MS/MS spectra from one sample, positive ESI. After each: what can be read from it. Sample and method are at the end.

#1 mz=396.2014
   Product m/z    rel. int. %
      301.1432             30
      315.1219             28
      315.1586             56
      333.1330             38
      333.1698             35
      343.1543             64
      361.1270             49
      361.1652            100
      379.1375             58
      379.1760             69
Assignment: Main product ions: 379.1760 C20H27O7+, 361.1652 C20H25O6+, 343.1543 C20H23O5+, 333.1698 C19H25O5+, 333.1330 C18H21O6+, 315.1586 C19H23O4+. C20H30NO7+; most likely C20H26O7 as [M+NH4]+. No structure assigned. tR 355 s.

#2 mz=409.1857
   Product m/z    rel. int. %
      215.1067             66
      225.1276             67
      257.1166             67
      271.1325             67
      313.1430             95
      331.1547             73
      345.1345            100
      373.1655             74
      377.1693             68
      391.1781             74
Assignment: Peaks explained: 373.1655 C21H25O6+, 345.1345 C19H21O6+, 313.1430 C19H21O4+. C21H29O8+; most likely C21H28O8 as [M+H]+. No structure assigned. tR 356 s.

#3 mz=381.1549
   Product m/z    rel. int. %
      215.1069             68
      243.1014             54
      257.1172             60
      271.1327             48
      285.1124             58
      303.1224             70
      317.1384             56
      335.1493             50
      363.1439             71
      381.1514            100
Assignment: Unassigned. tR 357 s.

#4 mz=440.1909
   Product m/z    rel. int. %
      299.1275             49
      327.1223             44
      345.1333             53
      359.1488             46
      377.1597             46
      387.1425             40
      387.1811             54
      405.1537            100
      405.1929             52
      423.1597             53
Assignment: Fragment formulas: 405.1537 C21H25O8+, 359.1488 C20H23O6+, 345.1333 C19H21O6+, 299.1275 C18H19O4+. C21H30NO9+; most likely C21H26O9 as [M+NH4]+. No structure assigned. tR 358 s.

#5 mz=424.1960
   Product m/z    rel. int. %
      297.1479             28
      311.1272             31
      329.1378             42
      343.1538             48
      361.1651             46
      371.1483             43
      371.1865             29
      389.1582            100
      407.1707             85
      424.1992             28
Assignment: Main product ions: 407.1707 C21H27O8+, 389.1582 C21H25O7+, 343.1538 C20H23O5+. C21H30NO8+; most likely C21H26O8 as [M+NH4]+. No structure assigned. tR 358 s.

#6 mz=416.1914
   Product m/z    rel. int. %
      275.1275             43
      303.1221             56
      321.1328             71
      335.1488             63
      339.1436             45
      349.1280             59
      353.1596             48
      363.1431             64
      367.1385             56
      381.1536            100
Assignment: Peaks explained: 381.1536 C19H25O8+, 321.1328 C17H21O6+. C19H30NO9+; most likely C19H26O9 as [M+NH4]+. No structure assigned. tR 359 s.

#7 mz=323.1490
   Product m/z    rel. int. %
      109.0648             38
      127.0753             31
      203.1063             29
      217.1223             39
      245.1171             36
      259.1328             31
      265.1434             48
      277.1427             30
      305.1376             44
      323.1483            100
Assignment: Fragment formulas: 305.1376 C17H21O5+, 265.1434 C15H21O4+, 217.1223 C14H17O2+, 109.0648 C7H9O+. Ion formula C17H23O6+; adduct and structure open. tR 362 s.

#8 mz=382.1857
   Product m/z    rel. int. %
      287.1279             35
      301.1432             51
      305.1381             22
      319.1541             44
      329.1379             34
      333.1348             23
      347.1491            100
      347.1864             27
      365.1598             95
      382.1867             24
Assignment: C19H28NO7+; most likely C19H24O7 as [M+NH4]+. No structure assigned. tR 362 s.

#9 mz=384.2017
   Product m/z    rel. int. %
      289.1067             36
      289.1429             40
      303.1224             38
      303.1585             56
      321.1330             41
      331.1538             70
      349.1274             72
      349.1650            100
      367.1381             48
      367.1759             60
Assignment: C19H30NO7+; most likely C19H26O7 as [M+NH4]+. No structure assigned. tR 363 s.

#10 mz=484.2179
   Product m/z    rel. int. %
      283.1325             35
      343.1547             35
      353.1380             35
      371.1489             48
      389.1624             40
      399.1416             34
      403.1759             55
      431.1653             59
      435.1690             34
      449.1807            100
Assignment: C23H34NO10+; most likely C23H30O10 as [M+NH4]+. No structure assigned. tR 366 s.

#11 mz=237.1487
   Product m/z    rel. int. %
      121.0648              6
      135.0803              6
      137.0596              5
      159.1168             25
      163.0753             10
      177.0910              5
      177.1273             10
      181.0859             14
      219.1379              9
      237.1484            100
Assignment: C14H21O3+; most likely C14H20O3 as [M+H]+. No structure assigned. tR 369 s.

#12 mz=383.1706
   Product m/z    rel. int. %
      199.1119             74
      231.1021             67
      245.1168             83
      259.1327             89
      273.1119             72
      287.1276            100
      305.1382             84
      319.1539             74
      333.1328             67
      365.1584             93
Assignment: Ion formula C19H27O8+; adduct and structure open. tR 369 s.

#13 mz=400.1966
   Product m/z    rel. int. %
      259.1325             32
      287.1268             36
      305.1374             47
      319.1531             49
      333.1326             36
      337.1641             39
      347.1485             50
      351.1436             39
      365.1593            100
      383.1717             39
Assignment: C19H30NO8+; most likely C19H26O8 as [M+NH4]+. No structure assigned. tR 372 s.

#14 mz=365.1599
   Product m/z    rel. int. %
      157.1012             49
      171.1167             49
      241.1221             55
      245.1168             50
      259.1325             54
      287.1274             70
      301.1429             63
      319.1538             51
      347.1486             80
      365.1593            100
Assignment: Ion formula C19H25O7+; adduct and structure open. tR 373 s.

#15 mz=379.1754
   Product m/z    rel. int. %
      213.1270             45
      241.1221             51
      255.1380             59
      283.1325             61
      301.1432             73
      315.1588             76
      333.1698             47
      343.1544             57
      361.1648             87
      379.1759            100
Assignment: Main product ions: 361.1648 C20H25O6+, 315.1588 C19H23O4+, 301.1432 C18H21O4+, 283.1325 C18H19O3+. Ion formula C20H27O7+; adduct and structure open. tR 373 s.

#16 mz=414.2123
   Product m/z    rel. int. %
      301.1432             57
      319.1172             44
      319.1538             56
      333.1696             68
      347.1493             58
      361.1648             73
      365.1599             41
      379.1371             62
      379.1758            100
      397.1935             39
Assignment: Assigned ions: 379.1758 C20H27O7+, 361.1648 C20H25O6+, 333.1696 C19H25O5+. C20H32NO8+; most likely C20H28O8 as [M+NH4]+. No structure assigned. tR 377 s.

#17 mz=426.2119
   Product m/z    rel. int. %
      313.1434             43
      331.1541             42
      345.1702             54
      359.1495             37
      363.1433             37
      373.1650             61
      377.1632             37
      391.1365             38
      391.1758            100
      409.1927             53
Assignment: C21H32NO8+; most likely C21H28O8 as [M+NH4]+. No structure assigned. tR 378 s.

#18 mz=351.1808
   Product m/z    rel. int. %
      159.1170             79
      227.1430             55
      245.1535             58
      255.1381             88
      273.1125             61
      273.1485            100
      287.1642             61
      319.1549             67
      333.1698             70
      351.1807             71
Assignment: Ion formula C19H27O6+; adduct and structure open. tR 380 s.

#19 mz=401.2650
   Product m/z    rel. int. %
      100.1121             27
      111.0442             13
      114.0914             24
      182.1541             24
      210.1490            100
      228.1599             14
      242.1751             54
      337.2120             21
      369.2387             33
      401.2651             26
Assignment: Fragment formulas: 369.2387 C19H33N2O5+, 242.1751 C13H24NO3+, 210.1490 C12H20NO2+, 100.1121 C6H14N+. C20H37N2O6+; most likely C20H36N2O6 as [M+H]+. No structure assigned. tR 381 s.
Structure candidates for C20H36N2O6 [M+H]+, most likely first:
COC(=O)CCCCC(=O)NCCCCCCNC(=O)CCCCC(=O)OC (24%)
O=C(O)CCCCCC(=O)NCCCCCCNC(=O)CCCCCC(=O)O (3%)
something else (73%)

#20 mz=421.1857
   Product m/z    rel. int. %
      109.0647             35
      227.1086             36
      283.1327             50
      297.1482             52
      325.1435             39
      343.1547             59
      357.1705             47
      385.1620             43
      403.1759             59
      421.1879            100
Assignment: Fragment formulas: 403.1759 C22H27O7+, 343.1547 C20H23O5+, 297.1482 C19H21O3+. Ion formula C22H29O8+; adduct and structure open. tR 381 s.

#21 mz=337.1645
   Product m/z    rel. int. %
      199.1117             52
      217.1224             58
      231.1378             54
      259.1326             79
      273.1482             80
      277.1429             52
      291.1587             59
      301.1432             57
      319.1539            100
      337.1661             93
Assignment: Assigned ions: 319.1539 C18H23O5+, 273.1482 C17H21O3+, 259.1326 C16H19O3+. Ion formula C18H25O6+; adduct and structure open. tR 389 s.

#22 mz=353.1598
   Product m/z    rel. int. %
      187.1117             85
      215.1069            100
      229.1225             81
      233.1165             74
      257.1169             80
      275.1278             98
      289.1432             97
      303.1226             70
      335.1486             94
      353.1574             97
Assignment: Unknown. tR 392 s.

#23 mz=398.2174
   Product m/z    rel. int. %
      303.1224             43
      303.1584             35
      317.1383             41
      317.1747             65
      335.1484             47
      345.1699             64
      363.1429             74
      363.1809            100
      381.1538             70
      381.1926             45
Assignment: C20H32NO7+; most likely C20H28O7 as [M+NH4]+. No structure assigned. tR 394 s.

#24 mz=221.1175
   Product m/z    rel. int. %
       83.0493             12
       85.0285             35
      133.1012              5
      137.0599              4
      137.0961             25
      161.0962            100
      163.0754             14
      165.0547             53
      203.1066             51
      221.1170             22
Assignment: Ion formula C13H17O3+; adduct and structure open. tR 397 s.

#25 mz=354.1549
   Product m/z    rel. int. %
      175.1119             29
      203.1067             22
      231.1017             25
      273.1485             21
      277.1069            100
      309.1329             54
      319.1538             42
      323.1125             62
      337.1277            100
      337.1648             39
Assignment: Main product ions: 337.1277 C17H21O7+, 323.1125 C16H19O7+, 309.1329 C16H21O6+, 277.1069 C15H17O5+. Ion formula C17H24NO7+; adduct and structure open. tR 398 s.

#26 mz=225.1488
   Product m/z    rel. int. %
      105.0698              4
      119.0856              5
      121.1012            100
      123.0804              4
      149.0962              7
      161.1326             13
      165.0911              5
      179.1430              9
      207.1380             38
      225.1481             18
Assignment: Main product ions: 207.1380 C13H19O2+, 179.1430 C12H19O+, 161.1326 C12H17+, 121.1012 C9H13+. C13H21O3+; most likely C13H20O3 as [M+H]+. No structure assigned. tR 398 s.

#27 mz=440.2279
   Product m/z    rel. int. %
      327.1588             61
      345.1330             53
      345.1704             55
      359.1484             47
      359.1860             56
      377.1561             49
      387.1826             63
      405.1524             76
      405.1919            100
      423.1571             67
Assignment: C22H34NO8+; most likely C22H30O8 as [M+NH4]+. No structure assigned. tR 401 s.

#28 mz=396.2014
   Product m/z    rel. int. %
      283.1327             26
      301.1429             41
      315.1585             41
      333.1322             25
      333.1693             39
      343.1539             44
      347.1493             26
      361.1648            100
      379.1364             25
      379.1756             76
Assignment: C20H30NO7+; most likely C20H26O7 as [M+NH4]+. No structure assigned. tR 402 s.

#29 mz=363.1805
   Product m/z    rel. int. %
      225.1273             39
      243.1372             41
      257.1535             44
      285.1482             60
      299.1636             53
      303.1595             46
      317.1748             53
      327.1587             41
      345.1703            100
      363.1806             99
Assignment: Ion formula C20H27O6+; adduct and structure open. tR 403 s.

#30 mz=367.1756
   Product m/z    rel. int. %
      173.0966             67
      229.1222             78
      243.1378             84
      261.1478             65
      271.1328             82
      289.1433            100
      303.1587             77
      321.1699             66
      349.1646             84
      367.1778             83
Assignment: Not annotated. tR 403 s.

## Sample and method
Source given for the study: environmental samples
Mass spectrometer: Q Exactive
Preparation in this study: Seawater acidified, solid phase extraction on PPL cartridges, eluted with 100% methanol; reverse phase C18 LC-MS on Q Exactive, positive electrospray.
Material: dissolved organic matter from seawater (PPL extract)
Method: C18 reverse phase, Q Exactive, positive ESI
Extract: solid phase extraction (PPL), methanol
Dataset: Lab ETNP 2017 and 2018
